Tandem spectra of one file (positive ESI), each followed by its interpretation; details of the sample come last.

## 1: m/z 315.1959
strong (>30%): 124.0763 241.1958 [C18H25+ (loss of C2H2O3)] 251.1805 [C19H23+ (loss of CH2O2 + H2O)] 269.1909 [C19H25O+ (loss of CH2O2)]
medium (5-30%): 95.0863 [C7H11+] 116.0712 190.0507 211.1491 [C16H19+] 297.1861 [C20H25O2+ (loss of H2O)] 315.1983 [C20H27O3+ (precursor)]
Assignment: The ion is C20H27O3+. Confidence 1.00. Retention time: 13.3 min.

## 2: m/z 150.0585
strong (>30%): 56.0505 [C3H6N+ (loss of C2H6O2S)] 104.0535 [C4H10NS+ (loss of CH2O2)] 133.0323 [C5H9O2S+ (loss of NH3)]
medium (5-30%): 61.0116 [C2H5S+ (loss of C3H7NO2)] 91.0550 102.0556 [C4H8NO2+ (loss of CH4S)] 105.0705 107.0862 109.0654 150.0575 [C5H12NO2S+ (precursor)]
Assignment: The ion is C5H12NO2S+. May be an in-source fragment. Confidence 1.00. Retention time: 13.3 min.

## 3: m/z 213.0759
strong (>30%): 153.0551 [C8H9O3+ (loss of C2H4O2)]
medium (5-30%): 97.0292 [C5H5O2+] 107.0498 [C7H7O+] 107.0862 [C8H11+] 109.0655 [C7H9O+] 135.0809 [C9H11O+ (loss of CH2O4)] 135.1174 137.0602 [C8H9O2+ (loss of C2H4O3)] 153.0910 177.0554 [C10H9O3+ (loss of 2 H2O)]
Assignment: Ion C10H13O5+, likely [M+H]+ of C10H12O5; structure open. Confidence 0.89. Retention time: 13.4 min.

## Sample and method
Source given for the study: C57BL/6
Mass spectrometer: Q-Exactive
Study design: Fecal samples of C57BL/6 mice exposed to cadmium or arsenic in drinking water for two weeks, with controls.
Method: nanoLC Q-Exactive positive DDA
Project: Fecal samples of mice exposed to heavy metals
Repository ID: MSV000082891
